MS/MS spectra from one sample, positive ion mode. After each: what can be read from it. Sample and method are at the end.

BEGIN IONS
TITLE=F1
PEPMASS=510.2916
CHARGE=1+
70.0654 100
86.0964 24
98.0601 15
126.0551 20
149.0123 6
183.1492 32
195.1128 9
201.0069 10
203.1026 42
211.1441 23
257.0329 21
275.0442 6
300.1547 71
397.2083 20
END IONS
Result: Ion C24H40N5O7+, likely [M+H]+ of C24H39N5O7; structure open. Estimated probability 0.92. Retention time: 0.9 min.

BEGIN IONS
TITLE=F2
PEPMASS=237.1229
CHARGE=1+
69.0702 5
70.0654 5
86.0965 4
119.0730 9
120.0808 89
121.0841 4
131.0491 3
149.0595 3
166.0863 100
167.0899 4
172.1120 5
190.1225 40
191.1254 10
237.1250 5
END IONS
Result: Ion C12H17N2O3+, likely [M+H]+ of C12H16N2O3; structure open. Class: Carboxylic acids and derivatives. Estimated probability 0.93. Retention time: 0.9 min.

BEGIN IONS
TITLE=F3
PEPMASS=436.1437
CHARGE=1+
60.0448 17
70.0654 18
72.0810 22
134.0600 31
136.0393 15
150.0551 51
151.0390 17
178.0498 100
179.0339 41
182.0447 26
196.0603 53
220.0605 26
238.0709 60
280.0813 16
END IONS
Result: Ion formula C17H26NO12+; adduct and structure open. Estimated probability 1.00. Retention time: 1.0 min.

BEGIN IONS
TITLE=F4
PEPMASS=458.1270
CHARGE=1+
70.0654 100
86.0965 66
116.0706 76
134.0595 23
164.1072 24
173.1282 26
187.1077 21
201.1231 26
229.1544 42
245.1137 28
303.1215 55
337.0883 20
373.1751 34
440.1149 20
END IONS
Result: Ion C17H25NNaO12+, likely [M+Na]+ of C17H25NO12; structure open. Another ion of the same compound would help confirm this. Estimated probability 0.93. Retention time: 1.0 min.

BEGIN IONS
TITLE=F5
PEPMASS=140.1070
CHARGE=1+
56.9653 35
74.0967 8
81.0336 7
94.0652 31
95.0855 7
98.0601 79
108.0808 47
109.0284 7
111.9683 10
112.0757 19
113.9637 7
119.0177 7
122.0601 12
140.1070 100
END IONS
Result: Ion C8H14NO+, likely [M+H]+ of C8H13NO; structure open. Estimated probability 0.93. Retention time: 1.1 min.

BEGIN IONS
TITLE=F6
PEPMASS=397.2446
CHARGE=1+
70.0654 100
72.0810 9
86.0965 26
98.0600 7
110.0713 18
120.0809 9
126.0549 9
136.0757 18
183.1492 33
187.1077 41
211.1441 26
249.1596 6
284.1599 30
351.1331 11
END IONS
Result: Ion C19H33N4O5+, likely [M+H]+ of C19H32N4O5; structure open. Estimated probability 0.98. Retention time: 1.1 min.
Ranked candidates for C19H32N4O5 [M+H]+: CC(C)CC(N)C(=O)N1CCCC1C(=O)N1CCCC1C(=O)NC(C)C(=O)O (in silico) (0.07); CCC(C)C(N)C(=O)N1CCCC1C(=O)N1CCCC1C(=O)NC(C)C(=O)O (in silico) (0.07); not listed (0.86)

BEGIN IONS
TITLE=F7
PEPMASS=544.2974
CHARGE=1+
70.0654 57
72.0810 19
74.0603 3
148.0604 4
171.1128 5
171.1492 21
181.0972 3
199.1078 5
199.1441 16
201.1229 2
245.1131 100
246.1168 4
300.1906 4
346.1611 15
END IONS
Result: Ion C24H42N5O9+, likely [M+H]+ of C24H41N5O9; structure open. Estimated probability 1.00. Retention time: 1.1 min.
Ranked candidates for C24H41N5O9 [M+H]+: CC(C)C(N)C(=O)NC(C(=O)NC(C(=O)N1CCCC1C(=O)NC(CCC(=O)O)C(=O)O)C(C)O)C(C)C (in silico) (0.16); not listed (0.84)

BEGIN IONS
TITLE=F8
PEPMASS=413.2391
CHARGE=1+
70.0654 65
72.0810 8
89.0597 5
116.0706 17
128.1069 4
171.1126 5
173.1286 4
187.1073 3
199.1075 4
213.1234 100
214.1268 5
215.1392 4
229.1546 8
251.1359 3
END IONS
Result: Ion C19H33N4O6+, likely [M+H]+ of C19H32N4O6; structure open. Estimated probability 0.99. Retention time: 1.1 min.

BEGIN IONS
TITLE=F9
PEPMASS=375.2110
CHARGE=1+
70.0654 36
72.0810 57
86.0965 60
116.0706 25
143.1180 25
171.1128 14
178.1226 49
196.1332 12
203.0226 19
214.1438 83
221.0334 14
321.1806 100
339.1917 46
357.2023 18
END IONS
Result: Ion C17H31N2O7+, likely [M+H]+ of C17H30N2O7; structure open. Class: Carboxylic acids and derivatives. Estimated probability 0.94. Retention time: 1.2 min.

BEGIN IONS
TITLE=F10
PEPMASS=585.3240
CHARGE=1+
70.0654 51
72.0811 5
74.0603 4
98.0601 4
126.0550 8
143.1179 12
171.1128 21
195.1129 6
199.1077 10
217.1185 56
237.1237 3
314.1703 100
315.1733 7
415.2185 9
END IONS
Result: Ion C26H45N6O9+, likely [M+H]+ of C26H44N6O9; structure open. Estimated probability 0.99. Retention time: 1.2 min.

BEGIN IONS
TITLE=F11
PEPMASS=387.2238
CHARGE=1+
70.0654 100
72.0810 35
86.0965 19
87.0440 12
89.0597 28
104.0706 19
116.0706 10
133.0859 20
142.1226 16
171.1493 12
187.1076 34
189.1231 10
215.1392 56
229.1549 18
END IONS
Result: Ion C17H31N4O6+, likely [M+H]+ of C17H30N4O6; structure open. Estimated probability 0.95. Retention time: 1.2 min.

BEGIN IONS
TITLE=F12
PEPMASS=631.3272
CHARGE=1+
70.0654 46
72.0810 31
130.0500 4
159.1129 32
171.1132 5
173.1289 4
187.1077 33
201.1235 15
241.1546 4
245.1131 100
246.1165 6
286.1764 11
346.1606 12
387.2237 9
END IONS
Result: Ion C27H47N6O11+, likely [M+H]+ of C27H46N6O11; structure open. Estimated probability 0.99. Retention time: 1.2 min.

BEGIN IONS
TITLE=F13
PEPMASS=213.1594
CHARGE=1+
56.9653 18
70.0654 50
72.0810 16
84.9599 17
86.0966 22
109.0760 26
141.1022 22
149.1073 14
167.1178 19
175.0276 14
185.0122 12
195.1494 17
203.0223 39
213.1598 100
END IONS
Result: Ion formula C11H21N2O2+; adduct and structure open. Estimated probability 0.94. Retention time: 1.3 min.

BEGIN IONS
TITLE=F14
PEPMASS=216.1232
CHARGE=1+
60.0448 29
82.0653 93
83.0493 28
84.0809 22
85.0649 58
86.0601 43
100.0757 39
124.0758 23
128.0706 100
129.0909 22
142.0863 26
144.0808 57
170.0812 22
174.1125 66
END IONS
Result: Ion formula C10H18NO4+; adduct and structure open. Class: Carboxylic acids and derivatives. Estimated probability 1.00. Retention time: 1.3 min.

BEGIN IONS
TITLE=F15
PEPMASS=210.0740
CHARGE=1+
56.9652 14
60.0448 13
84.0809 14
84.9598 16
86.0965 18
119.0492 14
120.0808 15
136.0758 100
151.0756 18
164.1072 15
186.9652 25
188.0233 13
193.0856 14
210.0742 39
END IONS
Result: Ion formula C8H13NNaO4+; adduct and structure open. Another ion of the same compound would help confirm this. Estimated probability 0.95. Retention time: 1.3 min.

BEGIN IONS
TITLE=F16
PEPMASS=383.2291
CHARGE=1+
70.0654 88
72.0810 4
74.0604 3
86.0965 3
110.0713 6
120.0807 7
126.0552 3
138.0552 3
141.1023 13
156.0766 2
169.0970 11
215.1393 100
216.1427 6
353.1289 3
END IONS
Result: Ion C18H31N4O5+, likely [M+H]+ of C18H30N4O5; structure open. Class: Polypeptides. Estimated probability 0.99. Retention time: 1.4 min.
Ranked candidates for C18H30N4O5 [M+H]+: CC(NC(=O)C1CCCN1)C(=O)N1CCCC1C(=O)NC(C(=O)O)C(C)C (in silico) (0.21); not listed (0.79)

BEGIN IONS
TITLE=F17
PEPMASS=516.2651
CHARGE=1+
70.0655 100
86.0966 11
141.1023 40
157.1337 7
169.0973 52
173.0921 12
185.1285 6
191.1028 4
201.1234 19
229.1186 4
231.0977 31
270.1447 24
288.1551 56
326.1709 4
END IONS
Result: Ion C22H38N5O9+, likely [M+H]+ of C22H37N5O9; structure open. Estimated probability 0.99. Retention time: 1.4 min.
Ranked candidates for C22H37N5O9 [M+H]+: CC(C)CC(NC(=O)C(N)CC(=O)O)C(=O)N1CCCC1C(=O)NC(C)C(=O)NC(C(=O)O)C(C)O (in silico) (0.06); CCC(C)C(NC(=O)C(N)CC(=O)O)C(=O)N1CCCC1C(=O)NC(C)C(=O)NC(C(=O)O)C(C)O (in silico) (0.05); not listed (0.89)

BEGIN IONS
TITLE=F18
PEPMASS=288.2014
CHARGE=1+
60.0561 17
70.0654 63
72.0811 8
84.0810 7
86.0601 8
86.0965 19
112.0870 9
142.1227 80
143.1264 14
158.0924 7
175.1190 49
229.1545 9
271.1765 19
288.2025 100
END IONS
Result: Ion C12H26N5O3+, likely [M+H]+ of C12H25N5O3; structure open. Estimated probability 0.76. Retention time: 1.5 min.

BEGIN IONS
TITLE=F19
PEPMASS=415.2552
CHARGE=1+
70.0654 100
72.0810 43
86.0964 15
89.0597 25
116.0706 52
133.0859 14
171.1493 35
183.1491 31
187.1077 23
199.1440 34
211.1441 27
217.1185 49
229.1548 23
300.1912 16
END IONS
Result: Ion C19H35N4O6+, likely [M+H]+ of C19H34N4O6; structure open. Estimated probability 0.98. Retention time: 1.6 min.

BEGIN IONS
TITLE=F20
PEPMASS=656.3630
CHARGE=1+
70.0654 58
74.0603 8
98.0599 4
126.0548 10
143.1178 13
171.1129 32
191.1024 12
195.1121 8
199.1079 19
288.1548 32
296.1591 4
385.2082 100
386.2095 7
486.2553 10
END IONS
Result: Ion C29H50N7O10+, likely [M+H]+ of C29H49N7O10; structure open. Estimated probability 0.95. Retention time: 1.7 min.
Ranked candidates for C29H49N7O10 [M+H]+: CC(N)C(=O)NC(C(=O)NC(C(=O)N1CCCC1C(=O)N1CCCC1C(=O)NC(C(=O)NC(C)C(=O)O)C(C)O)C(C)O)C(C)C (in silico) (0.15); not listed (0.85)

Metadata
Sample origin: Homo sapiens
Instrument: Q Exactive
Study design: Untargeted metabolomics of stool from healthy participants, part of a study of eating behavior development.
Clinical group: healthy
Material: stool
Extract: ethanol-water (9:1)
Method: C18 RP-UHPLC, Q Exactive, positive mode
Data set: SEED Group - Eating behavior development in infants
Tags: Metabolomics
